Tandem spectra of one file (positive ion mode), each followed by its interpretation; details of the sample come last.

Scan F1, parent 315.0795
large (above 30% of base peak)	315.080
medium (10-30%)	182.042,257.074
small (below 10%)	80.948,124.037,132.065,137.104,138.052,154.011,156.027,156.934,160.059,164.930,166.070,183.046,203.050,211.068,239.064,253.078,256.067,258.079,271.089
C10H16N2O8, [M+Na]+: EDTA or an isomer (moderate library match). O=C(O)CN(CCN(CC(=O)O)CC(=O)O)CC(=O)O. RT = 0.2 min.
Peak formulas, by exact mass: 315.080 precursor; 257.074 C8H14N2NaO6+; 239.064 C8H12N2NaO5+; 182.042 C6H9NNaO4+; 156.027 C4H7NNaO4+; 154.011 C4H5NNaO4+; 138.052 C5H9NNaO2+

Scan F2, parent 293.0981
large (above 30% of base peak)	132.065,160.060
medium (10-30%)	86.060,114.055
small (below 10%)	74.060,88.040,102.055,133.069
Putatively EDTA (C10H16N2O8, [M+H]+): O=C(O)CN(CCN(CC(=O)O)CC(=O)O)CC(=O)O. RT = 0.3 min.
Peak formulas, by exact mass: 160.060 C6H10NO4+; 132.065 C5H10NO3+; 114.055 C5H8NO2+; 102.055 C4H8NO2+; 88.040 C3H6NO2+; 86.060 C4H8NO+; 74.060 C3H8NO+

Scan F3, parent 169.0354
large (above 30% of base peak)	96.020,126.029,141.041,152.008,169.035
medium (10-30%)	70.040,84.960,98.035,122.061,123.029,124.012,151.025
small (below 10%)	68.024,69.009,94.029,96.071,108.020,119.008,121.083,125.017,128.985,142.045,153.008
Tentative: Uric acid (C5H4N4O3, [M+H]+), O=c1[nH]c(=O)c2[nH]c(=O)[nH]c2[nH]1, or a close isomer. RT = 0.3 min.
Peak formulas, by exact mass: 169.035 precursor; 151.025 C5H3N4O2+; 141.041 C4H5N4O2+; 126.029 C4H4N3O2+; 123.029 C4H3N4O+; 98.035 C3H4N3O+; 96.020 C3H2N3O+; 69.009 C2HN2O+

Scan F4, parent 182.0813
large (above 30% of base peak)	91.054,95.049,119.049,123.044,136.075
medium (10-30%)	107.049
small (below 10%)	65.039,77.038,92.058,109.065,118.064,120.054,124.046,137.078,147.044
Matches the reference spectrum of Tyrosine. Formula C9H11NO3, ion [M+H]+, structure NC(Cc1ccc(O)cc1)C(=O)O. RT = 0.3 min.
Peak formulas, by exact mass: 147.044 C9H7O2+; 136.075 C8H10NO+ tyrosine immonium; 123.044 C7H7O2+; 119.049 C8H7O+; 118.064 C8H8N+; 109.065 C7H9O+; 107.049 C7H7O+ hydroxybenzyl; 95.049 C6H7O+; 91.054 C7H7+ benzyl/tropylium; 77.038 C6H5+ phenyl; 65.039 C5H5+

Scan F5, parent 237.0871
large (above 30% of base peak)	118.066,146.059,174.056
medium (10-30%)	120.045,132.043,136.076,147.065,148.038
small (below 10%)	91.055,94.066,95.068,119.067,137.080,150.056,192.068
Tentative: Formylkynurenine (C11H12N2O4, [M+H]+), NC(CC(=O)c1ccccc1NC=O)C(=O)O, or a close isomer. RT = 0.6 min.
Peak formulas, by exact mass: 174.056 C10H8NO2+; 148.038 C8H6NO2+; 146.059 C9H8NO+; 136.076 C8H10NO+; 120.045 C7H6NO+; 118.066 C8H8N+

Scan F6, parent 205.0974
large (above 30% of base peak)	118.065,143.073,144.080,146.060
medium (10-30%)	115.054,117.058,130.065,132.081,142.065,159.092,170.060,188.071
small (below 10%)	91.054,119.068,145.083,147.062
Neutral formula C11H12N2O2 ([M+H]+); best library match Tryptophan, SMILES C(c1c[nH]c2ccccc12)C(N)C(=O)O. No standard was run, so an isomer is possible. Compound class: Organoheterocyclic compounds > Indoles and derivatives. RT = 1.0 min.
Peak formulas, by exact mass: 188.071 C11H10NO2+; 170.060 C11H8NO+; 159.092 C10H11N2+ tryptophan immonium; 146.060 C9H8NO+; 144.080 C10H10N+; 143.073 C10H9N+•; 142.065 C10H8N+; 132.081 C9H10N+; 130.065 C9H8N+ indolylmethyl (quinolinium); 118.065 C8H8N+; 115.054 C9H7+; 91.054 C7H7+

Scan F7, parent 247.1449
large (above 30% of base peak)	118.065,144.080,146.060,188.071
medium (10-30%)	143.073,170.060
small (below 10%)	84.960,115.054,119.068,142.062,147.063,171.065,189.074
The ion is C14H19N2O2+. Likely class: Carboxylic acids and derivatives. RT = 1.5 min.
Peak formulas, by exact mass: 188.071 C11H10NO2+; 170.060 C11H8NO+; 146.060 C9H8NO+; 144.080 C10H10N+; 143.073 C10H9N+•; 118.065 C8H8N+; 115.054 C9H7+

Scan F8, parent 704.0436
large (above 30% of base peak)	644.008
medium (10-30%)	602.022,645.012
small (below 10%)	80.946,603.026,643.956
Formula C18H20FN7O18P2 ([M+H]+), rings plus double bonds: 13. No structure assigned. RT = 2.3 min.
Peak formulas, by exact mass: 644.008 C17H17FN5O17P2+

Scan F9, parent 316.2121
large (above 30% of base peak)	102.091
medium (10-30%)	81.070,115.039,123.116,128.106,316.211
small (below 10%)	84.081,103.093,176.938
C16H30NO5+; most likely C16H29NO5 as [M+H]+. No structure assigned. Likely class: Fatty Acyls. RT = 2.9 min.
Structure candidates for C16H29NO5 [M+H]+, most likely first: 0.11 COC(=O)CCC(=O)OCCN1C(C)(C)CC(O)CC1(C)C; 0.03 CC1(C)CC(OC(=O)CCCC(=O)O)CC(C)(C)N1CCO (in silico); 0.03 COC(=O)CCC(=O)OC1CC(C)(C)N(CCO)C(C)(C)C1 (in silico); 0.83 none of these
Peak formulas, by exact mass: 316.211 precursor; 128.106 C7H14NO+; 123.116 C9H15+; 115.039 C5H7O3+; 102.091 C5H12NO+; 84.081 C5H10N+; 81.070 C6H9+

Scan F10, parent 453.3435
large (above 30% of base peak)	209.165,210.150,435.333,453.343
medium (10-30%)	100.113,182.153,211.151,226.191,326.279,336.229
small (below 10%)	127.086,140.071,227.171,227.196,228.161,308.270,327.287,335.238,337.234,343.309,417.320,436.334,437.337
The ion is C24H45N4O4+. RT = 3.9 min.
Peak formulas, by exact mass: 453.343 precursor; 435.333 C24H43N4O3+; 417.320 C24H41N4O2+; 343.309 C23H39N2+; 336.229 C18H30N3O3+; 326.279 C18H36N3O2+; 308.270 C18H34N3O+; 228.161 C15H20N2+•; 226.191 C12H24N3O+; 210.150 C12H20NO2+; 209.165 C12H21N2O+; 182.153 C11H20NO+; 140.071 C7H10NO2+; 127.086 C6H11N2O+; 100.113 C6H14N+

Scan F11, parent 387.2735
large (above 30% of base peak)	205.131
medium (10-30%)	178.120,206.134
The ion is C20H36N4NaO2+. RT = 4.2 min.
Peak formulas, by exact mass: 205.131 C10H18N2NaO+; 178.120 C9H17NNaO+

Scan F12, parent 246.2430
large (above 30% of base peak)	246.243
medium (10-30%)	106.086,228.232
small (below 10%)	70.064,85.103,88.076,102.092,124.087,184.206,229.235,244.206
The ion is C14H32NO2+. RT = 5.1 min.
Peak formulas, by exact mass: 246.243 precursor; 228.232 C14H30NO+; 184.206 C12H26N+

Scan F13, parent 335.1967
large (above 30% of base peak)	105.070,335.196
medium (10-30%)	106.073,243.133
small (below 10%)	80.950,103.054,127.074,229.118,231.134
C19H23N6+; most likely C19H22N6 as [M+H]+. No structure assigned. RT = 5.5 min.
Structure candidates for C19H22N6 [M+H]+, most likely first: 0.05 2-N,4-N-bis(2-phenylethyl)-1,3,5-triazine-2,4,6-triamine, Nc1nc(NCCc2ccccc2)nc(NCCc2ccccc2)n1; 0.05 Cc1ccccc1CNc1nc(N)nc(NCc2ccccc2C)n1 (in silico); 0.03 Cc1ccc(CNc2nc(N)nc(NCc3ccc(C)cc3)n2)cc1 (in silico); 0.87 none of these
Peak formulas, by exact mass: 335.196 precursor; 231.134 C11H15N6+; 229.118 C11H13N6+; 105.070 C8H9+; 103.054 C8H7+

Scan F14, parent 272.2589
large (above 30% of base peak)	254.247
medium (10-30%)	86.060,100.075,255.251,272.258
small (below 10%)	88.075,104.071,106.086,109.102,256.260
C16H34NO2+; most likely C16H33NO2 as [M+H]+. No structure assigned. RT = 5.9 min.
Structure candidates for C16H33NO2 [M+H]+, most likely first: 0.11 CCCCCCCCCCCCN1CCOC(O)C1 (in silico); 0.89 none of these
Peak formulas, by exact mass: 272.258 precursor; 254.247 C16H32NO+; 109.102 C8H13+; 106.086 C4H12NO2+; 100.075 C5H10NO+; 88.075 C4H10NO+; 86.060 C4H8NO+

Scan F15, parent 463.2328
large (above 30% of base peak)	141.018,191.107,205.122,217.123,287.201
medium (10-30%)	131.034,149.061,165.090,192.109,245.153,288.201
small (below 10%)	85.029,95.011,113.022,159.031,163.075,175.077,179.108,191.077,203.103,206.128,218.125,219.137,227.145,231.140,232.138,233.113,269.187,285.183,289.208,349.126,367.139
The ion is C25H35O8+. RT = 6.0 min.
Peak formulas, by exact mass: 287.201 C19H27O2+; 245.153 C16H21O2+; 217.123 C14H17O2+; 205.122 C13H17O2+; 191.107 C12H15O2+; 165.090 C10H13O2+; 163.075 C10H11O2+; 141.018 C6H5O4+; 131.034 C5H7O4+; 85.029 C4H5O2+

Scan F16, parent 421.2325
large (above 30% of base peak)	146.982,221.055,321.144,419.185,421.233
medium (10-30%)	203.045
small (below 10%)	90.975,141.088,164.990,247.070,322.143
C18H39NaO7P+; most likely C18H39O7P as [M+Na]+. No structure assigned. Likely class: Organic phosphoric acids and derivatives. RT = 7.3 min.
Structure candidates for C18H39O7P [M+Na]+, most likely first: 0.17 Tri(butoxyethyl)phosphate, CCCCOCCOP(=O)(OCCOCCCC)OCCOCCCC; 0.83 none of these
Peak formulas, by exact mass: 421.233 precursor; 321.144 C12H27NaO6P+; 247.070 C8H17NaO5P+; 221.055 C6H15NaO5P+; 203.045 C6H13NaO4P+; 146.982 C2H5NaO4P+; 141.088 C6H14NaO2+

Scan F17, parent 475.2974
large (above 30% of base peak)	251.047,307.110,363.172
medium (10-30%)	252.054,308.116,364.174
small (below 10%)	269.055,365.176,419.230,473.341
C28H44O4P+; most likely C28H43O4P as [M+H]+. No structure assigned. Likely class: Organic phosphoric acids and derivatives. RT = 8.5 min.
Structure candidates for C28H43O4P [M+H]+, most likely first: 0.30 bis(2,4-ditert-butylphenyl) hydrogen phosphate, CC(C)(C)c1ccc(OP(=O)(O)Oc2ccc(C(C)(C)C)cc2C(C)(C)C)c(C(C)(C)C)c1; 0.07 bis(2,6-ditert-butylphenyl) hydrogen phosphate, CC(C)(C)c1cccc(C(C)(C)C)c1OP(=O)(O)Oc1c(C(C)(C)C)cccc1C(C)(C)C; 0.04 CC(C)(C)CC(C)(C)c1ccc(OP(=O)(O)Oc2ccc(C(C)(C)CC(C)(C)C)cc2)cc1; 0.03 bis(3,5-ditert-butylphenyl) hydrogen phosphate, CC(C)(C)c1cc(OP(=O)(O)Oc2cc(C(C)(C)C)cc(C(C)(C)C)c2)cc(C(C)(C)C)c1; 0.56 none of these
Peak formulas, by exact mass: 363.172 C20H28O4P+; 308.116 C16H21O4P+•; 307.110 C16H20O4P+; 252.054 C12H13O4P+•

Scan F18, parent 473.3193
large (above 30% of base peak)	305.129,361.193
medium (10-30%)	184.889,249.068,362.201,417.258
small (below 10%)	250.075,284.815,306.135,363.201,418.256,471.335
C29H46O3P+; most likely C29H45O3P as [M+H]+. No structure assigned. Likely class: Benzene and substituted derivatives. RT = 9.8 min.
Structure candidates for C29H45O3P [M+H]+, most likely first: 0.25 CC(C)(C)c1ccc(OP(C)(=O)Oc2ccc(C(C)(C)C)cc2C(C)(C)C)c(C(C)(C)C)c1; 0.14 bis(2,4-ditert-butylphenyl) methyl phosphite, COP(Oc1ccc(C(C)(C)C)cc1C(C)(C)C)Oc1ccc(C(C)(C)C)cc1C(C)(C)C; 0.11 Cc1cc(C(C)(C)C)c(OP(O)Oc2ccc(C(C)(C)C)cc2C(C)(C)C)c(C(C)(C)C)c1; 0.50 none of these
Peak formulas, by exact mass: 362.201 C21H31O3P+•; 361.193 C21H30O3P+; 305.129 C17H22O3P+; 249.068 C13H14O3P+

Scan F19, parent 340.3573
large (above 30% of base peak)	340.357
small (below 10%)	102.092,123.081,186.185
The ion is C22H46NO+. RT = 10.3 min.
Structure candidates for C22H45NO [M+H]+, most likely first: 0.12 Docosanamide, CCCCCCCCCCCCCCCCCCCCCC(N)=O; 0.08 N-undecylundecanamide, CCCCCCCCCCCNC(=O)CCCCCCCCCC; 0.80 none of these
Peak formulas, by exact mass: 340.357 precursor; 186.185 C11H24NO+; 102.092 C5H12NO+

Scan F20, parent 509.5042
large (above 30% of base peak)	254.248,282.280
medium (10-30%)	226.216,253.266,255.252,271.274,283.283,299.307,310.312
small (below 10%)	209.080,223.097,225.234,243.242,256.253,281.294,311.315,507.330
C32H65N2O2+; most likely C32H64N2O2 as [M+H]+. No structure assigned. Likely class: Fatty Acyls. RT = 11.2 min.
Structure candidates for C32H64N2O2 [M+H]+, most likely first: 0.50 N-[2-(tetradecanoylamino)ethyl]hexadecanamide, CCCCCCCCCCCCCCCC(=O)NCCNC(=O)CCCCCCCCCCCCC; 0.50 none of these
Peak formulas, by exact mass: 310.312 C20H40NO+; 299.307 C18H39N2O+; 282.280 C18H36NO+; 281.294 C18H37N2+; 271.274 C16H35N2O+; 254.248 C16H32NO+; 243.242 C14H31N2O+; 226.216 C14H28NO+

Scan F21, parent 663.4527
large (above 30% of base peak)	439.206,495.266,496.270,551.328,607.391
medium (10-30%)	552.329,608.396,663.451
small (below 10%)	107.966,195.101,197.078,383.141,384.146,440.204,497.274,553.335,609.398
Tris(2,4-di-tert-butylphenyl)phosphate, C42H63O4P, [M+H]+, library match (level 2). SMILES CC(C)(C)c1ccc(OP(=O)(Oc2ccc(C(C)(C)C)cc2C(C)(C)C)Oc2ccc(C(C)(C)C)cc2C(C)(C)C)c(C(C)(C)C)c1 A positional isomer or stereoisomer could give the same spectrum. RT = 11.9 min.
Peak formulas, by exact mass: 663.451 precursor; 607.391 C38H56O4P+; 551.328 C34H48O4P+; 495.266 C30H40O4P+; 383.141 C22H24O4P+

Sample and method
Species: Homo sapiens
Acquired on: maXis
Preparation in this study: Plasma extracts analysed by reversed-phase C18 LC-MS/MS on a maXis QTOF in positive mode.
Sample: method: C18 reversed phase, positive mode, maXis QTOF; material: blood plasma
Dataset: ONR - Human-Plasma - QTOF
